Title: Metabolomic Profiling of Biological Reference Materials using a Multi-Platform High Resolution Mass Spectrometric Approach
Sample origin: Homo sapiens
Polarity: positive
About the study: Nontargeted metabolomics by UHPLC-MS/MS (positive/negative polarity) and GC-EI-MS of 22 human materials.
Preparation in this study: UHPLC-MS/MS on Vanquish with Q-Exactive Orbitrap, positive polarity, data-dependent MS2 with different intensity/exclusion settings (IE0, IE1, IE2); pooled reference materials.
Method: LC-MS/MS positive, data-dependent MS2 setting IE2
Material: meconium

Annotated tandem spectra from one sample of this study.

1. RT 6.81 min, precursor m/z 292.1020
274.092; 100 = C11H16NO7+ loss of H2O | 167.034; 98 = C8H7O4+ | 121.028; 77 = C7H5O2+ | 197.044; 76 = C9H9O5+ loss of C2H9NO3 | 292.102; 67 = C11H18NO8+ (precursor) | 232.081; 41 = C9H14NO6+ loss of C2H4O2 | 130.050; 37 = C5H8NO3+ | 214.070; 37 = C9H12NO5+ loss of C2H6O3 | 60.045; 36 = C2H6NO+ | 179.034; 33 = C9H7O4+ | 196.060; 31 = C9H10NO4+ loss of C2H8O4 | 84.081; 25 = C5H10N+ | 103.039; 24 = C4H7O3+ | 215.054; 23 = C9H11O6+ loss of C2H7NO2 | 151.039; 20 = C8H7O3+ | 172.060; 20 = C7H10NO4+ | 256.081; 19 = C11H14NO6+ loss of 2 H2O | 126.055; 19 = C6H8NO2+ | 156.076; 18 | 166.050; 18 = C8H8NO3+ | 246.086; 17 | 85.028; 15 = C4H5O2+ | 178.049; 15 = C9H8NO3+ | 154.050; 14 = C7H8NO3+ | 137.060; 14 = C8H9O2+ | 184.060; 13 = C8H10NO4+ | 123.044; 13 = C7H7O2+ | 84.044; 12 = C4H6NO+ | 150.055; 11 = C8H8NO2+ | 186.076; 11 = C8H12NO4+ | 182.044; 10 = C8H8NO4+ | 238.071; 9 = C11H12NO5+ loss of 3 H2O | 112.039; 8 = C5H6NO2+ | 88.039; 8 = C3H6NO2+ | 138.055; 8 = C7H8NO2+ | 110.060; 7 = C6H8NO+
ID: Composition C11H18NO8+; not identified further. Likely class: Organooxygen compounds.

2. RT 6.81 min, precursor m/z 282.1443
223.071; 100 = C10H11N2O4+ loss of C3H9N | 121.039; 100 = C6H5N2O+ | 282.144; 91 = C13H20N3O4+ (precursor) | 85.028; 53 = C4H5O2+ | 139.050; 45 = C6H7N2O2+ | 102.055; 26 = C4H8NO2+ | 171.076; 16 = C7H11N2O3+ | 136.061; 9 | 60.081; 5 = C3H10N+ | 88.039; 4 = C3H6NO2+ | 264.070; 4 | 84.044; 4 = C4H6NO+ | 265.037; 4 | 97.028; 4 | 56.050; 4 | 144.102; 3 | 84.081; 3 | 115.039; 3 | 153.066; 3 | 181.060; 2 | 130.050; 2 | 161.044; 2 | 110.071; 2 | 130.086; 2
ID: Composition C13H20N3O4+; not identified further.
Chance of each structure for C13H20N3O4 [M]+: 0.13 C[N+](C)(C)CC(CC(=O)O)OC(=O)C=Cc1cnc[nH]1 (in silico); 0.87 other

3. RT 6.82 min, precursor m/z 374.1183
134.045; 100 = C4H8NO4+ | 84.044; 40 = C4H6NO+ | 241.081; 34 = C10H13N2O5+ | 195.076; 31 = C9H11N2O3+ | 213.087; 28 = C9H13N2O4+ | 88.039; 15 = C3H6NO2+ | 245.076; 13 = C9H13N2O6+ | 116.034; 12 = C4H6NO3+ | 167.081; 11 = C8H11N2O2+ | 227.066; 9 = C9H11N2O5+ | 225.061; 8 | 102.055; 7 = C4H8NO2+ | 129.066; 7 = C5H9N2O2+ | 242.076; 6 = C9H12N3O5+ | 120.044; 4 | 130.050; 4 | 356.106; 4 | 74.024; 4 | 209.055; 4 | 128.045; 4 | 338.099; 3 | 197.067; 3 | 223.071; 3 | 97.028; 2 | 374.119; 2 = C14H20N3O9+ (precursor)
ID: Ion C14H20N3O9+, likely [M+H]+ of C14H19N3O9; structure open.
Chance of each structure: 0.11 Glu-Glu-Asp, NC(CCC(=O)O)C(=O)NC(CCC(=O)O)C(=O)NC(CC(=O)O)C(=O)O as [M+H-H2O]+; 0.10 O=C(O)CCC(NC(=O)C1CCC(=O)N1)C(=O)NC(CC(=O)O)C(=O)O as [M+H]+ (in silico); 0.79 other

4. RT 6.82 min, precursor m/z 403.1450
227.066; 100 = C9H11N2O5+ | 385.134; 83 = C15H21N4O8+ loss of H2O | 159.076; 80 = C6H11N2O3+ | 209.055; 54 = C9H9N2O4+ | 367.123; 48 = C15H19N4O7+ loss of 2 H2O | 120.065; 38 = C4H10NO3+ | 139.050; 25 = C6H7N2O2+ | 349.113; 25 = C15H17N4O6+ loss of 3 H2O | 284.087; 20 = C11H14N3O6+ | 138.091; 20 = C8H12NO+ | 136.062; 17 | 102.055; 16 = C4H8NO2+ | 339.129; 15 = C14H19N4O6+ loss of CH2O2 + H2O | 177.087; 14 = C6H13N2O4+ | 74.060; 14 = C3H8NO+ | 321.119; 13 = C14H17N4O5+ loss of CH6O4 | 84.044; 8 = C4H6NO+ | 228.097; 7 = C9H14N3O4+ | 256.092; 6 = C10H14N3O5+ | 181.060; 6 = C8H9N2O3+ | 58.065; 5 = C3H8N+ | 271.092; 5 = C11H15N2O6+ | 238.082; 4 = C10H12N3O4+ | 210.087; 4 = C9H12N3O3+ | 167.044; 4 | 266.077; 4 | 220.071; 4 | 386.138; 4 | 187.071; 3 | 56.050; 3 | 110.096; 3 | 70.065; 3 | 331.142; 3 | 130.050; 3 | 191.066; 3 | 131.081; 3
ID: Ion C15H23N4O9+, likely [M+H]+ of C15H22N4O9; structure open. Likely class: Polypeptides.

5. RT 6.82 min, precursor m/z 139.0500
139.050; 100 = C6H7N2O2+ (precursor) | 121.039; 42 = C6H5N2O+ loss of H2O | 94.041; 19 | 122.023; 8 = C6H4NO2+ loss of NH3 | 95.060; 8 = C5H7N2+ loss of CO2 | 93.045; 4 = C5H5N2+ loss of CH2O2 | 97.047; 2 | 68.997; 2 | 122.060; 1 | 111.044; 1 | 96.044; 1 | 113.964; 1 | 95.049; 1 | 97.040; 1 | 111.100; 1
ID: Composition C6H7N2O2+; not identified further. Co-elutes with 2, which gives this ion as a fragment: possibly formed in the source.

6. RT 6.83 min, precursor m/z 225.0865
225.086; 100 = C10H13N2O4+ (precursor) | 86.060; 77 = C4H8NO+ | 197.092; 47 = C9H13N2O3+ loss of CO | 84.044; 15 = C4H6NO+ | 169.035; 5
ID: Composition C10H13N2O4+; not identified further. Likely class: Carboxylic acids and derivatives.
Chance of each structure: 0.18 O=C(O)CCC1NC(=O)C2CC(O)CN2C1=O as [M+H-H2O]+ (in silico); 0.05 O=C1CC2C(=O)N3CC(O)CC3C(=O)N2C1 as [M+H]+; 0.77 other

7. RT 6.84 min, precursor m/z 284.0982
152.056; 100 = C5H6N5O+ | 136.062; 36 = C5H6N5+ | 110.071; 2 | 156.077; 2
ID: Ion C10H14N5O5+, likely [M+H]+ of C10H13N5O5; structure open.
Chance of each structure for C10H13N5O5 [M+H]+: 0.30 Guanosine, Nc1nc2c(ncn2C2OC(CO)C(O)C2O)c(=O)[nH]1; 0.05 Nc1c2ncn(C3OC(CO)C(O)C3O)c2nc[n+]1[O-]; 0.04 Crotonoside, Nc1nc(O)nc2c1ncn2C1OC(CO)C(O)C1O; 0.61 other

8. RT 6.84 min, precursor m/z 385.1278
136.062; 100 = C5H6N5+ protonated adenine | 134.027; 98 = C4H8NO2S+ (*SCCC(N)C(=O)O) | 250.074; 14 = C9H16NO5S+ (*C1OC(CSCCC(N)C(=O)O)C(O)C1O) | 385.130; 10 = C14H21N6O5S+ (precursor) | 159.076; 7 | 88.021; 7 = C3H6NS+ | 213.123; 6 | 367.124; 4 | 349.113; 3 | 209.055; 3 | 227.066; 2
ID: S-adenosylhomocysteine, C14H20N6O5S, [M+H]+, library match (level 2). SMILES Nc1ncnc2c1ncn2C1OC(CSCCC(N)C(=O)O)C(O)C1O

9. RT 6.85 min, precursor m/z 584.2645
204.086; 100 = C8H14NO5+ | 219.134; 77 = C9H19N2O4+ | 126.055; 63 = C6H8NO2+ | 186.076; 58 = C8H12NO4+ | 366.139; 24 = C14H24NO10+ | 144.065; 16 = C6H10NO3+ | 138.055; 14 = C7H8NO2+ | 168.065; 11 = C8H10NO3+ | 74.060; 8 = C3H8NO+ | 60.045; 6 = C2H6NO+ | 84.044; 5 = C4H6NO+ | 422.213; 5 = C17H32N3O9+ | 201.123; 4 = C9H17N2O3+ | 173.128; 3 | 118.086; 2 | 127.039; 2
ID: Ion C23H42N3O14+, likely [M+H]+ of C23H41N3O14; structure open.

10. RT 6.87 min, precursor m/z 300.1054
300.109; 100 = C13H18NO7+ (precursor) | 85.028; 74 = C4H5O2+ | 60.081; 11 = C3H10N+ | 241.034; 9 = C10H9O7+ loss of C3H9N | 167.056; 5 | 144.102; 5 = C7H14NO2+ | 282.108; 4 | 210.087; 4 | 134.027; 3 | 272.123; 2 | 88.021; 2
ID: Ion C13H18NO7+, likely [M+H]+ of C13H17NO7; structure open. Likely class: Furans.
Chance of each structure for C13H17NO7 [M+H]+: 0.20 C[N+](C)(C)CC(CC(=O)[O-])OC(=O)c1ccc(C(=O)O)o1 (in silico); 0.80 other

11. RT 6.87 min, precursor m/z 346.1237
120.065; 100 = C4H10NO3+ | 328.113; 63 = C13H18N3O7+ loss of H2O | 102.055; 50 = C4H8NO2+ | 217.082; 38 = C8H13N2O5+ | 84.081; 27 = C5H10N+ | 74.060; 20 = C3H8NO+ | 181.061; 15 = C8H9N2O3+ | 199.071; 14 = C8H11N2O4+ | 84.044; 13 = C4H6NO+ | 56.050; 11 = C3H6N+ | 227.065; 11 = C9H11N2O5+ | 70.065; 10 = C4H8N+ | 88.039; 9 = C3H6NO2+ | 147.112; 9 = C6H15N2O2+ | 116.071; 9 = C5H10NO2+ | 171.077; 8 = C7H11N2O3+ | 282.145; 8 | 282.113; 8 | 310.103; 8 = C13H16N3O6+ loss of 2 H2O | 328.149; 7 | 182.044; 7 = C8H8NO4+ | 155.082; 6 = C7H11N2O2+ | 130.050; 6 = C5H8NO3+ | 189.091; 6 = C12H13O2+ | 300.141; 6 | 213.123; 5 = C10H17N2O3+ | 235.094; 5 | 220.091; 5 | 207.101; 5 = C12H15O3+ | 144.065; 5 = C6H10NO3+ | 283.130; 5 | 139.050; 5 = C6H7N2O2+ | 92.078; 5 | 132.085; 4 | 125.084; 4 | 63.938; 4
ID: Composition C13H20N3O8+; not identified further.

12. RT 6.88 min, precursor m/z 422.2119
219.134; 100 = C9H19N2O4+ | 126.055; 90 = C6H8NO2+ | 204.086; 78 = C8H14NO5+ | 186.076; 58 = C8H12NO4+ | 144.065; 30 = C6H10NO3+ | 138.055; 23 = C7H8NO2+ | 74.060; 17 = C3H8NO+ | 168.066; 13 = C8H10NO3+ | 84.044; 10 = C4H6NO+ | 201.123; 9 = C9H17N2O3+ | 60.045; 8 = C2H6NO+ | 173.128; 8 = C8H17N2O2+ | 118.086; 5 = C5H12NO2+ | 290.036; 3 | 127.039; 3 | 96.045; 2 | 219.156; 2
ID: Ion C17H32N3O9+, likely [M+H]+ of C17H31N3O9; structure open.
Chance of each structure for C17H31N3O9 [M+H]+: 0.17 CC(=O)NC1C(OC(C)C(N)C(=O)NC(C(=O)O)C(C)C)OC(CO)C(O)C1O (in silico); 0.83 other

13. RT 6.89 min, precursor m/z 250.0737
250.073; 100 = C9H16NO5S+ (precursor) | 145.032; 46 = C6H9O2S+ | 232.063; 45 = C9H14NO4S+ loss of H2O | 146.027; 31 = C5H8NO2S+ | 204.069; 23 = C8H14NO3S+ loss of CH2O2 | 186.058; 14 = C8H12NO2S+ loss of CH2O2 + H2O | 122.027; 9 = C3H8NO2S+ | 111.044; 8 = C6H7O2+ | 204.033; 6 = C7H10NO4S+ loss of C2H6O | 161.027; 5 = C6H9O3S+ loss of C3H7NO2 | 232.085; 5 | 214.052; 5 = C9H12NO3S+ loss of 2 H2O | 190.052; 4 = C7H12NO3S+ loss of C2H4O2 | 129.054; 4 = C6H9O3+ | 232.118; 4 | 172.042; 4 = C7H10NO2S+ loss of C2H6O3 | 92.081; 3 | 214.107; 3 | 131.993; 2 = C3H2NO5+ | 126.021; 2 = C2H8NO3S+ | 132.997; 2 | 79.964; 2 | 173.833; 2
ID: Ion C9H16NO5S+, likely [M+H]+ of C9H15NO5S; structure open.
Chance of each structure for C9H15NO5S [M+H]+: 0.12 C=CCSCC(NC(CO)C(=O)O)C(=O)O (in silico); 0.88 other

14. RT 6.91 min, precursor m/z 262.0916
262.092; 100 = C10H16NO7+ (precursor) | 244.081; 87 = C10H14NO6+ loss of H2O | 184.060; 66 = C8H10NO4+ loss of C2H6O3 | 162.076; 52 = C6H12NO4+ | 144.065; 38 = C6H10NO3+ | 226.070; 36 = C10H12NO5+ loss of 2 H2O | 127.039; 27 = C6H7O3+ | 100.039; 21 = C4H6NO2+ | 101.023; 20 = C4H5O3+ | 202.071; 20 = C8H12NO5+ loss of C2H4O2 | 85.028; 17 = C4H5O2+ | 81.033; 10 = C5H5O+ | 126.055; 10 = C6H8NO2+ | 141.054; 8 = C7H9O3+ | 166.049; 7 = C8H8NO3+ loss of C2H8O4 | 102.055; 6 = C4H8NO2+ | 60.045; 5 = C2H6NO+ | 84.044; 5 = C4H6NO+ | 109.028; 5 = C6H5O2+ | 137.060; 4 = C8H9O2+ | 216.027; 4 | 198.056; 3 | 244.118; 2 | 73.028; 2 | 244.022; 2 | 208.060; 2
ID: Composition C10H16NO7+; not identified further.

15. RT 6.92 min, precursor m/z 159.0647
113.060; 100 = C6H9O2+ loss of CH2O2 | 159.065; 44 = C7H11O4+ (precursor) | 141.054; 33 = C7H9O3+ loss of H2O | 131.118; 21 | 128.951; 20 | 55.935; 17 | 146.961; 16 | 85.028; 14 = C4H5O2+ loss of C3H6O2 | 99.044; 14 = C5H7O2+ loss of C2H4O2 | 135.945; 12 | 153.956; 9 | 125.002; 5 | 147.024; 5 | 125.961; 5 | 81.033; 5 = C5H5O+ loss of C2H6O3 | 53.039; 4 = C4H5+ | 88.968; 4 | 117.959; 3 | 90.948; 3 | 85.065; 2
ID: Ion C7H11O4+, likely [M+H]+ of C7H10O4; structure open.
Chance of each structure for C7H10O4 [M+H]+: 0.21 3-hydroxy-4-methoxy-2-methyl-2,3-dihydropyran-6-one, COC1=CC(=O)OC(C)C1O; 0.05 COC1=CC(=O)C(O)CC1O (in silico); 0.74 other

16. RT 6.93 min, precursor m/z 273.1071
255.097; 100 = C11H15N2O5+ loss of H2O | 84.044; 69 = C4H6NO+ | 126.055; 63 = C6H8NO2+ | 130.050; 41 = C5H8NO3+ | 210.076; 38 = C10H12NO4+ loss of CH5NO2 | 144.065; 38 = C6H10NO3+ | 238.070; 22 = C11H12NO5+ loss of H2O + NH3 | 192.066; 21 = C10H10NO3+ loss of CH7NO3 | 109.028; 19 = C6H5O2+ | 273.108; 16 = C11H17N2O6+ (precursor) | 84.081; 15 = C5H10N+ | 209.128; 15 | 255.133; 14 | 209.092; 14 = C10H13N2O3+ loss of CH2O2 + H2O | 237.087; 14 = C11H13N2O4+ loss of 2 H2O | 101.071; 13 = C4H9N2O+ | 195.076; 13 = C9H11N2O3+ loss of C2H6O3 | 227.103; 11 = C10H15N2O4+ loss of CH2O2 | 164.070; 11 = C9H10NO2+ | 85.028; 10 = C4H5O2+ | 129.066; 10 = C5H9N2O2+ | 220.059; 9 = C11H10NO4+ loss of 2 H2O + NH3 | 227.138; 8 | 214.071; 8 = C9H12NO5+ loss of C2H5NO | 127.039; 7 = C6H7O3+ | 129.102; 7 = C6H13N2O+ | 228.086; 7 = C10H14NO5+ loss of CH3NO | 219.076; 6 = C11H11N2O3+ loss of 3 H2O | 210.112; 6 | 81.034; 5 = C5H5O+ | 263.035; 5 | 194.080; 4 = C10H12NO3+ loss of CH5NO3 | 70.029; 4 | 99.044; 4 | 83.060; 3 | 174.054; 3
ID: Ion C11H17N2O6+, likely [M+H]+ of C11H16N2O6; structure open. Likely class: Carboxylic acids and derivatives.

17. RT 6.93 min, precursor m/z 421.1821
306.119; 100 = C13H16N5O4+ | 421.182; 91 = C18H25N6O6+ (precursor) | 110.071; 44 = C5H8N3+ | 278.124; 43 = C12H16N5O3+ | 324.130; 20 = C13H18N5O5+ loss of C5H7NO | 262.129; 16 | 116.070; 7 = C5H10NO2+ | 235.119; 4 = C11H15N4O2+ | 253.129; 4 | 156.076; 2 = C6H10N3O2+
ID: Level 3: related to the [M+H]+ ion of Pglu-his-pro, O=C1CCC(C(=O)NC(Cc2cnc[nH]2)C(=O)N2CCCC2C(=O)O)N1, with +C2H3NO (+57.0215 Da). That gives C18H24N6O6 ([M+H]+). The formula is firmer than the structure.

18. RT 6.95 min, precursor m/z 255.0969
126.055; 100 = C6H8NO2+ | 84.044; 93 = C4H6NO+ | 130.050; 36 = C5H8NO3+ | 255.097; 32 = C11H15N2O5+ (precursor) | 109.028; 31 = C6H5O2+ | 144.065; 31 = C6H10NO3+ | 210.076; 27 = C10H12NO4+ loss of CH3NO | 164.070; 24 = C9H10NO2+ loss of C2H5NO3 | 101.071; 23 = C4H9N2O+ | 127.039; 21 = C6H7O3+ | 192.065; 17 = C10H10NO3+ loss of CH5NO2 | 209.092; 9 = C10H13N2O3+ loss of CH2O2 | 238.070; 7 = C11H12NO5+ loss of NH3 | 129.066; 7 = C5H9N2O2+ | 81.033; 6 = C5H5O+ | 220.060; 6 = C11H10NO4+ loss of H2O + NH3 | 85.028; 5 = C4H5O2+ | 174.055; 5 = C10H8NO2+ loss of CH7NO3 | 227.102; 5 = C10H15N2O4+ loss of CO | 182.081; 4 = C9H12NO3+ loss of C2H3NO2 | 148.076; 4 | 237.087; 4 | 194.081; 4 | 102.055; 2 | 83.060; 2
ID: Composition C11H15N2O5+; not identified further. Likely class: Carboxylic acids and derivatives.
